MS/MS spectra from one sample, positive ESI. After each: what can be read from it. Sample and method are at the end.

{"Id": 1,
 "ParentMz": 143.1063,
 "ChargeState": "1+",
 "msms": [[55.0544,280,"C4H7+ (loss of C4H8O2)"],[60.0444,33],[67.0542,180,"C5H7+ (loss of C3H8O2)"],[69.0334,446,"C4H5O+ (loss of C4H10O)"],[69.0698,53,"C5H9+ (loss of C3H6O2)"],[71.0490,446,"C4H7O+ (loss of C4H8O)"],[72.0525,21],[72.0807,23],[79.0540,220,"C6H7+ (loss of C2H8O2)"],[81.0696,266,"C6H9+ (loss of C2H6O2)"],[82.0731,23],[83.0489,321,"C5H7O+ (loss of C3H8O)"],[83.0853,48,"C6H11+ (loss of C2H4O2)"],[85.0645,41,"C5H9O+ (loss of C3H6O)"],[87.0439,85,"C4H7O2+ (loss of C4H8)"],[95.0852,58,"C7H11+ (loss of CH4O2)"],[97.0280,30],[97.0646,68,"C6H9O+ (loss of C2H6O)"],[97.1009,151,"C7H13+ (loss of CH2O2)"],[98.0599,38],[99.0802,46,"C6H11O+ (loss of C2H4O)"],[100.1118,42],[105.0696,23],[107.0852,209,"C8H11+ (loss of 2 H2O)"],[114.1146,26],[120.0233,110],[125.0230,102],[125.0594,28],[125.0958,1000,"C8H13O+ (loss of H2O)"],[126.0991,67],[128.0616,21],[143.1063,235,"C8H15O2+ (precursor)"]]}
Assignment: The ion is C8H15O2+. Eluted at 3.1 min.

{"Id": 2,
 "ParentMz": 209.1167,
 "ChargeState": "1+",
 "msms": [[69.0698,131,"C5H9+"],[71.0490,185,"C4H7O+"],[79.0540,191,"C6H7+"],[81.0697,158,"C6H9+"],[83.0489,127,"C5H7O+"],[91.0539,135,"C7H7+"],[93.0697,321,"C7H9+"],[100.0754,202],[105.0696,209,"C8H9+"],[107.0852,408,"C8H11+"],[119.0853,136,"C9H11+ (loss of C3H6O3)"],[121.0645,303,"C8H9O+ (loss of C4H8O2)"],[121.1008,626],[125.0595,138,"C7H9O2+ (loss of C5H8O)"],[131.0852,976,"C10H11+ (loss of C2H6O3)"],[134.0960,172],[135.0802,223,"C9H11O+ (loss of C3H6O2)"],[135.1164,151,"C10H15+ (loss of C2H2O3)"],[145.1008,501,"C11H13+ (loss of CH2O2 + H2O)"],[149.0230,182],[149.0594,180,"C9H9O2+ (loss of C3H8O)"],[149.0957,1000,"C10H13O+ (loss of C2H4O2)"],[150.0900,181],[151.0385,576,"C8H7O3+ (loss of C4H10)"],[153.0542,172,"C8H9O3+ (loss of C4H8)"],[163.1110,852,"C11H15O+ (loss of CH2O2)"],[163.1228,194],[164.1055,233],[167.0697,472,"C9H11O3+ (loss of C3H6)"],[167.1060,225,"C10H15O2+ (loss of C2H2O)"],[167.1177,218],[173.0956,130,"C12H13O+ (loss of 2 H2O)"],[190.0855,218],[191.0705,244],[191.1042,746],[209.1167,656,"C12H17O3+ (precursor)"]]}
Assignment: The ion is C12H17O3+. Eluted at 3.1 min.

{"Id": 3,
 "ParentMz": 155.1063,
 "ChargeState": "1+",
 "msms": [[58.0652,51],[67.0541,122,"C5H7+ (loss of C4H8O2)"],[71.0490,38],[72.9369,79],[79.0539,26],[81.0333,33],[81.0696,270,"C6H9+ (loss of C3H6O2)"],[86.0961,21],[90.9474,35],[93.0697,32],[95.0489,50,"C6H7O+ (loss of C3H8O)"],[95.0852,1000,"C7H11+ (loss of C2H4O2)"],[96.0885,51],[105.0695,30],[109.0280,221],[109.0644,39],[109.1008,45,"C8H13+ (loss of CH2O2)"],[113.9633,186],[123.0800,122,"C8H11O+ (loss of CH4O)"],[127.0385,208],[128.1066,40],[131.9738,125],[137.0229,312],[137.0591,28],[137.0957,22],[138.0265,21],[155.1058,32,"C9H15O2+ (precursor)"]]}
Assignment: The ion is C9H15O2+. Eluted at 3.1 min.

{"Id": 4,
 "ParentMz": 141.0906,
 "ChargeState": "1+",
 "msms": [[55.0180,26],[55.0544,50,"C4H7+ (loss of C4H6O2)"],[57.0336,46,"C3H5O+ (loss of C5H8O)"],[60.0444,26],[67.0542,179,"C5H7+ (loss of C3H6O2)"],[69.0696,36],[70.0650,61],[71.0490,76,"C4H7O+ (loss of C4H6O)"],[72.0806,40],[79.0540,56,"C6H7+ (loss of C2H6O2)"],[81.0333,24],[81.0697,521,"C6H9+ (loss of C2H4O2)"],[83.0488,22],[85.0281,87,"C4H5O2+ (loss of C4H8)"],[85.0645,158,"C5H9O+ (loss of C3H4O)"],[93.0695,45,"C7H9+ (loss of CH4O2)"],[95.0489,85,"C6H7O+ (loss of C2H6O)"],[95.0852,1000,"C7H11+ (loss of CH2O2)"],[96.0886,66],[97.0282,29],[97.0646,66,"C6H9O+ (loss of C2H4O)"],[97.0755,47],[98.0961,31],[99.0437,79,"C5H7O2+ (loss of C3H6)"],[99.0801,83,"C6H11O+ (loss of C2H2O)"],[100.0389,40],[105.0695,33],[112.0989,38],[113.0593,26],[113.0958,98,"C7H13O+ (loss of CO)"],[113.9634,22],[115.0387,47],[123.0436,67],[123.0800,230,"C8H11O+ (loss of H2O)"],[125.0230,30],[141.0906,170,"C8H13O2+ (precursor)"]]}
Assignment: The ion is C8H13O2+. Eluted at 3.2 min.

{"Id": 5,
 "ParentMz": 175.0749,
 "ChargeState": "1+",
 "msms": [[56.9649,10],[86.0961,16],[91.0540,43,"C7H7+ (loss of C4H4O2)"],[105.0695,9],[108.0327,10],[112.0278,8],[115.0538,8],[117.0380,36],[119.0853,20,"C9H11+ (loss of C2O2)"],[122.0301,18],[125.0023,9],[126.0434,41],[129.0695,10],[130.0649,12],[131.0358,39],[133.0646,10],[134.0708,29],[140.0415,20],[144.0565,16],[147.0800,194,"C10H11O+ (loss of CO)"],[148.0839,11],[160.0513,391,"C10H8O2+•"],[161.0547,29],[175.0748,1000,"C11H11O2+ (precursor)"]]}
Assignment: The ion is C11H11O2+. May be an in-source fragment. Eluted at 3.2 min.

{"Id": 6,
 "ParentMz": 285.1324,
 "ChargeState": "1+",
 "msms": [[81.0696,104,"C6H9+"],[83.0489,151,"C5H7O+"],[85.0645,209,"C5H9O+"],[99.0439,119,"C5H7O2+"],[111.0801,64,"C7H11O+"],[113.0593,69,"C6H9O2+"],[123.1165,121,"C9H15+"],[127.0750,91,"C7H11O2+"],[137.0593,79,"C8H9O2+"],[139.0386,478,"C7H7O3+"],[139.0749,236,"C8H11O2+"],[141.0543,114,"C7H9O3+"],[143.0940,84],[153.0540,83,"C8H9O3+"],[155.0698,143,"C8H11O3+"],[161.0954,73,"C11H13O+"],[167.0697,238,"C9H11O3+"],[168.0776,99],[169.0854,326,"C9H13O3+"],[179.1060,114,"C11H15O2+"],[183.0647,1000,"C9H11O4+"],[184.0688,77],[189.0904,200,"C12H13O2+ (loss of C2H8O4)"],[195.0646,481,"C10H11O4+ (loss of C4H10O2)"],[196.0721,105,"C10H12O4+•"],[197.0802,404,"C10H13O4+ (loss of C4H8O2)"],[202.1069,103],[207.1010,388,"C12H15O3+ (loss of C2H6O3)"],[217.0855,110,"C13H13O3+ (loss of CH8O3)"],[221.1160,75,"C13H17O3+ (loss of CH2O2 + H2O)"],[225.1114,560,"C12H17O4+ (loss of C2H4O2)"],[235.0954,160,"C13H15O4+ (loss of CH6O2)"],[249.1110,76,"C14H17O4+ (loss of 2 H2O)"],[266.0809,77],[267.1211,151,"C14H19O5+ (loss of H2O)"],[285.1334,206,"C14H21O6+ (precursor)"]]}
Assignment: C14H21O6+; most likely C14H20O6 as [M+H]+. No structure assigned. Eluted at 3.2 min.

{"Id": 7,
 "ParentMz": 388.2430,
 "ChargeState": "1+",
 "msms": [[55.0544,221,"C4H7+"],[69.0698,283,"C5H9+"],[90.0548,109,"C3H8NO2+"],[95.0852,128,"C7H11+"],[97.0646,85,"C6H9O+"],[97.1009,1000,"C7H13+"],[98.1042,48],[112.0753,49,"C6H10NO+"],[113.0707,72,"C5H9N2O+"],[113.0957,267,"C7H13O+"],[114.0912,54,"C6H12NO+"],[115.0862,253,"C5H11N2O+"],[123.0801,337,"C8H11O+"],[128.1067,91,"C7H14NO+"],[140.0702,192,"C7H10NO2+"],[141.0655,350,"C6H9N2O2+"],[141.0905,387,"C8H13O2+"],[142.0857,271,"C7H12NO2+"],[143.0809,135,"C6H11N2O2+"],[161.0915,177,"C6H13N2O3+"],[165.1269,209,"C11H17O+"],[167.1425,177,"C11H19O+"],[186.0755,111,"C8H12NO4+"],[187.0704,56,"C7H11N2O4+"],[211.1324,85,"C12H19O3+"],[238.1430,170,"C13H20NO3+"],[257.1122,119,"C11H17N2O5+"],[264.1585,248,"C15H22NO3+"],[282.1691,367,"C15H24NO4+"],[283.1725,40],[300.1796,131,"C15H26NO5+ (loss of C3H8N2O)"],[307.2003,87,"C17H27N2O3+ (loss of CH7NO3)"],[335.1953,490,"C18H27N2O4+ (loss of 2 H2O + NH3)"],[336.1988,48],[353.2060,164,"C18H29N2O5+ (loss of H2O + NH3)"],[371.2163,182,"C18H31N2O6+ (loss of NH3)"]]}
Assignment: C18H34N3O6+; most likely C18H30N2O6 as [M+NH4]+. No structure assigned. Eluted at 3.2 min.

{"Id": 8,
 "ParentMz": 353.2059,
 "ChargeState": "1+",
 "msms": [[55.0544,264,"C4H7+"],[67.0542,36],[69.0333,41,"C4H5O+"],[69.0698,141,"C5H9+"],[74.0962,234,"C4H12N+"],[86.0961,65,"C5H12N+"],[95.0853,468,"C7H11+"],[97.1009,662,"C7H13+"],[112.0754,154,"C6H10NO+"],[113.0706,85,"C5H9N2O+"],[115.0863,189,"C5H11N2O+"],[123.0800,1000,"C8H11O+"],[124.0835,48],[128.1066,47,"C7H14NO+"],[137.1321,41,"C10H17+"],[140.0702,393,"C7H10NO2+"],[141.0654,560,"C6H9N2O2+"],[141.0898,99,"C8H13O2+"],[142.0858,150,"C7H12NO2+"],[143.0809,82,"C6H11N2O2+"],[161.0916,119,"C6H13N2O3+"],[165.1269,658,"C11H17O+"],[166.1319,40],[167.1423,67,"C11H19O+"],[186.0756,73,"C8H12NO4+"],[187.0708,219,"C7H11N2O4+"],[193.1219,85,"C12H17O2+"],[194.1164,62,"C11H16NO2+"],[229.1175,82,"C10H17N2O4+"],[236.1636,30],[257.1124,266,"C11H17N2O5+ (loss of C7H12)"],[264.1587,355,"C15H22NO3+ (loss of C3H7NO2)"],[265.1615,30],[282.1693,130,"C15H24NO4+ (loss of C3H5NO)"],[283.1648,88,"C14H23N2O4+ (loss of C4H6O)"],[353.2058,599,"C18H29N2O5+ (precursor)"]]}
Assignment: The ion is C18H29N2O5+. Eluted at 3.2 min.

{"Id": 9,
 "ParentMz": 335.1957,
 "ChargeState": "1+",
 "msms": [[70.0285,37],[95.0852,118,"C7H11+"],[98.0963,27],[113.0706,739,"C5H9N2O+"],[114.0740,20],[121.0644,49,"C8H9O+"],[123.0801,322,"C8H11O+"],[138.0910,20],[140.0703,36],[141.0655,1000,"C6H9N2O2+"],[142.0696,34],[142.0859,129,"C7H12NO2+"],[165.1270,427,"C11H17O+"],[166.1311,25],[167.1176,51,"C9H15N2O+"],[183.1125,67,"C9H15N2O2+"],[211.1072,74,"C10H15N2O3+"],[215.0697,44],[239.1017,23],[264.1587,215,"C15H22NO3+ (loss of C3H5NO)"],[273.0751,47],[299.0534,22],[307.2007,244,"C17H27N2O3+ (loss of CO)"],[308.2037,23],[335.1951,115,"C18H27N2O4+ (precursor)"]]}
Assignment: The ion is C18H27N2O4+. Class: Carboxylic acids and derivatives. Eluted at 3.2 min.

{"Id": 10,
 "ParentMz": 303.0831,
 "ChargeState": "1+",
 "msms": [[113.0593,61,"C6H9O2+"],[163.0359,75,"C7H8NaO3+"],[165.0876,21],[195.0982,14],[205.0465,656,"C9H10NaO4+ (loss of C5H6O2)"],[206.0541,436,"C9H11NaO4+•"],[207.0575,18],[303.0828,1000,"C14H16NaO6+ (precursor)"]]}
Assignment: C14H16NaO6+; most likely C14H16O6 as [M+Na]+. No structure assigned. Eluted at 3.2 min.
Chance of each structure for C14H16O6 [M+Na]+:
COc1cc(C(C)(O)C2OC(=O)C=C2C)oc(=O)c1C (in silico) 0.14
COC1=CC(=O)OC2(C)C1C1C(OC)=CC(=O)OC12C 0.04
something else 0.82

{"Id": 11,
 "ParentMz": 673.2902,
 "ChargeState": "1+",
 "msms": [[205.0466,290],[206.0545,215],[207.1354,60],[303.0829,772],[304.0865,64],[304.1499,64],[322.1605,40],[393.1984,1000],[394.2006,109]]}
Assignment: Unassigned. Eluted at 3.2 min.

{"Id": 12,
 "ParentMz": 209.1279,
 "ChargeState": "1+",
 "msms": [[71.0490,18],[81.0697,19],[93.0696,29,"C7H9+"],[98.0599,17],[105.0696,17],[107.0852,39,"C8H11+"],[119.0853,16],[120.0804,17],[121.0646,25],[121.1008,52],[123.0913,103,"C7H11N2+ (loss of C4H6O2)"],[131.0852,58,"C10H11+ (loss of CH6N2O2)"],[133.1007,21],[134.0960,64,"C9H12N+ (loss of C2H5NO2)"],[135.0800,34,"C9H11O+ (loss of C2H6N2O)"],[135.1161,17],[137.1070,141,"C8H13N2+ (loss of C3H4O2)"],[145.1007,40],[149.0231,25],[149.0596,16],[149.0957,92,"C10H13O+ (loss of CH4N2O)"],[151.0385,41],[162.0904,44,"C10H12NO+ (loss of CH5NO)"],[163.0942,18],[163.1226,678,"C10H15N2+ (loss of CH2O2)"],[164.1067,29,"C10H14NO+ (loss of CH3NO)"],[164.1263,37],[167.0697,38],[167.1058,24],[167.9767,23],[173.0957,17],[177.0543,32],[185.9871,24],[191.0698,32],[191.1187,336],[209.1283,1000,"C11H17N2O2+ (precursor)"]]}
Assignment: The ion is C11H17N2O2+. Eluted at 3.2 min.

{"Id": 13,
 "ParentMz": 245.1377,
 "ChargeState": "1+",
 "msms": [[55.0544,172,"C4H7+"],[57.0336,165,"C3H5O+"],[67.0542,125,"C5H7+"],[69.0334,70,"C4H5O+"],[69.0697,36,"C5H9+"],[79.0540,68,"C6H7+"],[81.0696,67,"C6H9+"],[83.0489,25],[83.0853,254,"C6H11+"],[93.0696,55,"C7H9+"],[97.1009,808,"C7H13+"],[98.1042,32],[107.0852,208,"C8H11+"],[109.1009,44,"C8H13+"],[111.0801,24,"C7H11O+"],[125.0957,1000,"C8H13O+"],[126.0990,44],[135.0800,98,"C9H11O+"],[143.1062,65],[153.0905,76,"C9H13O2+ (loss of C3H8O3)"],[171.1010,138,"C9H15O3+ (loss of C3H6O2)"],[185.0589,23],[189.1116,850,"C9H17O4+ (loss of C3H4O)"],[190.1150,39],[227.1269,161],[245.1376,672,"C12H21O5+ (precursor)"]]}
Assignment: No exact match. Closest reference: Diethyl 2-methyl-3-oxosuccinate, CCOC(=O)C(=O)C(C)C(=O)OCC ([M+H]+ 203.0914), shifted by +42.0470 (+C3H6). That gives C12H20O5 ([M+H]+). The scaffold is a hypothesis. Eluted at 3.2 min.

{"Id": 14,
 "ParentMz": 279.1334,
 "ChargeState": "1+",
 "msms": [[67.0541,24],[69.0697,46,"C5H9+"],[81.0696,39],[86.0598,36],[88.0389,22],[94.0649,36],[95.0852,31],[98.0961,120,"C6H12N+"],[108.0440,74,"C6H6NO+"],[120.0440,89,"C7H6NO+"],[122.0596,28],[136.0390,48,"C7H6NO2+"],[148.0388,428,"C8H6NO2+"],[149.0232,21],[149.0704,164,"C8H9N2O+"],[163.0862,24],[165.0653,64,"C8H9N2O2+"],[177.0654,100,"C9H9N2O2+"],[205.1330,1000,"C12H17N2O+ (loss of C2H2O3)"],[206.1366,69],[227.1271,25],[233.1278,841,"C13H17N2O2+ (loss of CH2O2)"],[234.1311,66],[245.1380,21],[261.1211,24],[279.1300,54,"C14H19N2O4+ (precursor)"]]}
Assignment: Ion formula probably C14H19N2O4+. Eluted at 3.3 min.

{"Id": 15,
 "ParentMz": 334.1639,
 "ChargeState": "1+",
 "msms": [[67.0542,28],[75.0439,33],[79.0540,85,"C6H7+"],[81.0333,60,"C5H5O+"],[81.0697,37],[83.0489,83,"C5H7O+"],[85.0282,26],[91.0540,41,"C7H7+"],[93.0697,69,"C7H9+"],[95.0489,166,"C6H7O+"],[97.0282,42,"C5H5O2+"],[105.0696,126,"C8H9+"],[107.0488,68,"C7H7O+"],[107.0852,26],[109.0645,49,"C7H9O+"],[117.0696,33],[121.0645,1000,"C8H9O+"],[122.0677,44],[123.0437,36],[133.0644,129,"C9H9O+"],[135.0437,42,"C8H7O2+"],[135.0800,74,"C9H11O+"],[138.0910,40],[151.0743,27],[161.0592,136,"C10H9O2+"],[163.0722,166],[164.0697,74,"C9H10NO2+"],[195.0985,35],[239.1244,64],[241.0852,49,"C15H13O3+ (loss of C3H11NO2)"],[270.0418,38],[288.0522,38],[293.0573,57],[299.0903,34],[316.1535,44,"C18H22NO4+ (loss of H2O)"],[334.1644,128,"C18H24NO5+ (precursor)"]]}
Assignment: The ion is C18H24NO5+. Eluted at 3.3 min.

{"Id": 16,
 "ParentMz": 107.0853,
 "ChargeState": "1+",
 "msms": [[53.0388,33,"C4H5+ (loss of C4H6)"],[65.0386,92,"C5H5+ (loss of C3H6)"],[67.0542,39,"C5H7+ (loss of C3H4)"],[79.0541,743,"C6H7+ (loss of C2H4)"],[80.0493,98],[80.0574,36],[91.0540,760,"C7H7+ (loss of CH4)"],[92.0573,24],[95.0489,118],[105.0696,339],[107.0853,1000,"C8H11+ (precursor)"]]}
Assignment: The ion is C8H11+. Eluted at 3.3 min.

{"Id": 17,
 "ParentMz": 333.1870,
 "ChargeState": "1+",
 "msms": [[121.0644,58,"C8H9O+"],[163.0722,1000,"C6H7N6+"],[164.0768,25],[165.0878,172,"C6H9N6+"],[177.0878,83,"C7H9N6+"],[195.0984,244],[201.0656,25],[207.0983,47],[225.1088,469],[226.1119,23],[239.1244,125,"C9H15N6O2+ (loss of C3H10O3)"],[271.1507,34],[301.1613,26]]}
Assignment: C12H25N6O5+; most likely C12H24N6O5 as [M+H]+. No structure assigned. Eluted at 3.3 min.
Chance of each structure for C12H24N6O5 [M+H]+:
COCN(COC)c1nc(NCO)nc(N(COC)COC)n1 0.47
COCNc1nc(N(CO)COC)nc(N(COC)COC)n1 0.30
something else 0.23

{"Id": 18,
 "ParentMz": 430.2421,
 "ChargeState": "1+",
 "msms": [[81.0697,83,"C6H9+"],[84.0805,64,"C5H10N+"],[99.0437,41,"C5H7O2+"],[102.0911,76,"C5H12NO+"],[115.0386,117,"C5H7O3+"],[123.1164,272,"C9H15+"],[159.0647,259,"C7H11O4+"],[176.0912,47,"C7H14NO4+"],[216.1224,1000,"C10H18NO4+"],[217.1257,60],[242.1379,43,"C12H20NO4+"],[430.2420,253,"C21H36NO8+ (precursor)"]]}
Assignment: The ion is C21H36NO8+. Class: Carboxylic acids and derivatives. Eluted at 3.3 min.

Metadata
Source: Alternaria
MS platform: Q Exactive
Preparation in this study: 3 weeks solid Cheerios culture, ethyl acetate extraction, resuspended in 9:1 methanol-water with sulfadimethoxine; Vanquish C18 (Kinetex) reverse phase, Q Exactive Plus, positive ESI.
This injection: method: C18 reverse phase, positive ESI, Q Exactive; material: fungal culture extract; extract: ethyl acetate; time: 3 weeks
Data set: Chemical and Genetic Fungal Diversity
